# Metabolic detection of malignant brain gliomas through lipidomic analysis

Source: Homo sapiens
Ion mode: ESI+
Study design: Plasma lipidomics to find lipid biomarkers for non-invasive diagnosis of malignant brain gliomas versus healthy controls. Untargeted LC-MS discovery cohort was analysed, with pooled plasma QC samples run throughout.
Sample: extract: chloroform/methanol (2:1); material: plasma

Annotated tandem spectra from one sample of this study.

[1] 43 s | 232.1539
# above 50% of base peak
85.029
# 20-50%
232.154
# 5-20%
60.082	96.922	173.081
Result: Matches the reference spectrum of CAR 4:0: C11H21NO4, ion [M+H]+. The spectrum gives chain length, not branching or attachment site.
Peak assignments: 60.082: C3H10N+; 85.029: C4H5O2+; 173.081: C8H13O4+; 232.154: precursor

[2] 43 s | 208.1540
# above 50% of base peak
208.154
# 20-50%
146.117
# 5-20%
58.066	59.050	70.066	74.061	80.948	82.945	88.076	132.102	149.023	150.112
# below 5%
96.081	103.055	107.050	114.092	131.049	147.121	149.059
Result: The ion is C9H22NO4+. Estimated probability 1.00.
Structure candidates for C9H22NO4 [M]+, most likely first: 0.19 tris(2-hydroxyethyl)-(2-hydroxypropyl)azanium, CC(O)C[N+](CCO)(CCO)CCO; 0.81 none of these
Peak assignments: 58.066: C3H8N+; 59.050: C3H7O+; 70.066: C4H8N+; 74.061: C3H8NO+; 88.076: C4H10NO+; 96.081: C6H10N+; 103.055: C8H7+; 107.050: C7H7O+; 114.092: C6H12NO+; 132.102: C6H14NO2+; 146.117: C7H16NO2+; 150.112: C6H16NO3+; 208.154: precursor

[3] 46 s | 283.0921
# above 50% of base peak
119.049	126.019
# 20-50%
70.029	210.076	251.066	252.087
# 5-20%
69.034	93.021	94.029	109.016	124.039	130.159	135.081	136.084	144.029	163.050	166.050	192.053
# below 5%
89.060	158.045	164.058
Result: Likely formula C12H14N2O6 ([M+H]+, ion C12H15N2O6+). Estimated probability 0.82.
Peak assignments: 69.034: C4H5O+; 70.029: C3H4NO+; 89.060: C4H9O2+; 94.029: C5H4NO+; 109.016: C5H3NO2+•; 119.049: C8H7O+; 124.039: C6H6NO2+; 126.019: C5H4NO3+; 135.081: C9H11O+; 144.029: C5H6NO4+; 158.045: C6H8NO4+; 163.050: C8H7N2O2+; 166.050: C8H8NO3+; 192.053: C9H8N2O3+•; 210.076: C10H12NO4+; 251.066: C11H11N2O5+

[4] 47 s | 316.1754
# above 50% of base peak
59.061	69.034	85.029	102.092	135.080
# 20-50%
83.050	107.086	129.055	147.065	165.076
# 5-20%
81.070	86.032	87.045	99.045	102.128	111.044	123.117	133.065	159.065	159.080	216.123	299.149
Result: [M+H]+ of CAR 8:2;O2, C15H25NO6 (rule-based lipid annotation).
Peak assignments: 69.034: C4H5O+; 81.070: C6H9+; 83.050: C5H7O+; 85.029: C4H5O2+; 87.045: C4H7O2+; 99.045: C5H7O2+; 102.092: C5H12NO+; 102.128: C6H16N+; 107.086: C8H11+; 111.044: C6H7O2+; 123.117: C9H15+; 129.055: C6H9O3+; 133.065: C9H9O+; 135.080: C9H11O+; 147.065: C6H11O4+; 159.065: C7H11O4+; 159.080: C11H11O+; 165.076: C6H13O5+; 216.123: C10H18NO4+; 299.149: C15H23O6+

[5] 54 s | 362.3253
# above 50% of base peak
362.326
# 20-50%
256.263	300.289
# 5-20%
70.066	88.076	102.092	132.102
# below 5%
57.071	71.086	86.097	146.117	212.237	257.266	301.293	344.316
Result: The ion is C20H44NO4+. Estimated probability 1.00.
Peak assignments: 57.071: C4H9+; 70.066: C4H8N+; 71.086: C5H11+; 86.097: C5H12N+; 88.076: C4H10NO+; 102.092: C5H12NO+; 132.102: C6H14NO2+; 146.117: C7H16NO2+; 212.237: C14H30N+; 256.263: C16H34NO+; 300.289: C18H38NO2+; 344.316: C20H42NO3+; 362.326: precursor

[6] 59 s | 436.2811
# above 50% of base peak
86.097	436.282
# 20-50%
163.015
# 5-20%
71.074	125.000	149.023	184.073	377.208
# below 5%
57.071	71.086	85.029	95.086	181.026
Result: The ion is C21H43NO6P+. This ion alone may not settle the call. Estimated probability 0.95.
Peak assignments: 57.071: C4H9+; 71.086: C5H11+; 85.029: C4H5O2+; 86.097: C5H12N+; 95.086: C7H11+; 125.000: C2H6O4P+; 149.023: C8H5O3+; 163.015: C5H8O4P+; 181.026: C5H10O5P+; 377.208: C18H34O6P+; 436.282: precursor

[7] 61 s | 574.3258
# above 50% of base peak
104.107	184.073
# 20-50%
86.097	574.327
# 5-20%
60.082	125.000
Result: The ion is C26H54ClNO8P+. Estimated probability 0.90.
Structure candidates for C26H54ClNO8P [M]+, most likely first: 0.14 CCCCCCCCC(O)C(Cl)CCCCCCCC(=O)OC(CO)CO[P+]([O-])(O)OCC[N+](C)(C)C; 0.86 none of these
Peak assignments: 60.082: C3H10N+; 86.097: C5H12N+; 104.107: C5H14NO+; 574.327: precursor

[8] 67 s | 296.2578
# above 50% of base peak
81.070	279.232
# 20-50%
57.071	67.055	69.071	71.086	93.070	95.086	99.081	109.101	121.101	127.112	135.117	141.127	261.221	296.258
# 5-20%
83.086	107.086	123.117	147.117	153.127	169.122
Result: The ion is C18H34NO2+. Estimated probability 0.99.
Peak assignments: 57.071: C4H9+; 67.055: C5H7+; 69.071: C5H9+; 71.086: C5H11+; 81.070: C6H9+; 83.086: C6H11+; 93.070: C7H9+; 95.086: C7H11+; 99.081: C6H11O+; 107.086: C8H11+; 109.101: C8H13+; 121.101: C9H13+; 123.117: C9H15+; 127.112: C8H15O+; 135.117: C10H15+; 141.127: C9H17O+; 147.117: C11H15+; 153.127: C10H17O+; 169.122: C10H17O2+; 261.221: C18H29O+; 279.232: C18H31O2+; 296.258: precursor

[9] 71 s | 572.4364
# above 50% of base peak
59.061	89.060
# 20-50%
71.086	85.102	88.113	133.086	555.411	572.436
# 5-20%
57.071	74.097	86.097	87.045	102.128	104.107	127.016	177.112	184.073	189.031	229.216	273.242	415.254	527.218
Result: The ion is C28H62NO10+. Class: Organooxygen compounds. Estimated probability 0.98.
Peak assignments: 57.071: C4H9+; 71.086: C5H11+; 85.102: C6H13+; 87.045: C4H7O2+; 89.060: C4H9O2+; 133.086: C6H13O3+; 177.112: C8H17O4+; 229.216: C14H29O2+; 273.242: C16H33O3+; 415.254: C18H39O10+; 555.411: C28H59O10+; 572.436: precursor

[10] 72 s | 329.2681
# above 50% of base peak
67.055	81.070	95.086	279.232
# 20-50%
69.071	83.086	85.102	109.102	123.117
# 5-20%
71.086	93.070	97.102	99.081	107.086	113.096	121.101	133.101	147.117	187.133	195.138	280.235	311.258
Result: Likely formula C19H36O4 ([M+H]+, ion C19H37O4+). Estimated probability 0.84.
Peak assignments: 67.055: C5H7+; 69.071: C5H9+; 71.086: C5H11+; 81.070: C6H9+; 83.086: C6H11+; 85.102: C6H13+; 93.070: C7H9+; 95.086: C7H11+; 97.102: C7H13+; 99.081: C6H11O+; 107.086: C8H11+; 109.102: C8H13+; 113.096: C7H13O+; 121.101: C9H13+; 123.117: C9H15+; 133.101: C10H13+; 147.117: C11H15+; 187.133: C10H19O3+; 279.232: C18H31O2+; 311.258: C19H35O3+

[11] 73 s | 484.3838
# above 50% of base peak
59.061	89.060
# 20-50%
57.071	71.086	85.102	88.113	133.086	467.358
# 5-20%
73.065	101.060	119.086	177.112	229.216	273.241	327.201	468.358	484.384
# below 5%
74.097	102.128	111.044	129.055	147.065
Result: The ion is C24H54NO8+. Estimated probability 1.00.
Peak assignments: 57.071: C4H9+; 71.086: C5H11+; 73.065: C4H9O+; 85.102: C6H13+; 89.060: C4H9O2+; 101.060: C5H9O2+; 111.044: C6H7O2+; 119.086: C9H11+; 129.055: C6H9O3+; 133.086: C6H13O3+; 147.065: C6H11O4+; 177.112: C8H17O4+; 229.216: C14H29O2+; 327.201: C14H31O8+; 467.358: C24H51O8+; 468.358: C23H50NO8+; 484.384: precursor

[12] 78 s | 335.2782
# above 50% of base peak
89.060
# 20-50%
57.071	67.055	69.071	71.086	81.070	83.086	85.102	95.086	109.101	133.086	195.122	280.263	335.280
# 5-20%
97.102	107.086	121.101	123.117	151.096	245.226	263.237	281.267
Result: Likely formula C18H38O5 ([M+H]+, ion C18H39O5+). Estimated probability 0.91.
Structure candidates for C18H38O5 [M+H]+, most likely first: 0.22 2-[2-[2-(2-decoxyethoxy)ethoxy]ethoxy]ethanol, CCCCCCCCCCOCCOCCOCCOCCO; 0.78 none of these
Peak assignments: 57.071: C4H9+; 67.055: C5H7+; 69.071: C5H9+; 71.086: C5H11+; 81.070: C6H9+; 83.086: C6H11+; 85.102: C6H13+; 95.086: C7H11+; 97.102: C7H13+; 107.086: C8H11+; 109.101: C8H13+; 121.101: C9H13+; 123.117: C9H15+; 151.096: C6H15O4+; 195.122: C8H19O5+; 245.226: C18H29+; 263.237: C18H31O+; 335.280: precursor
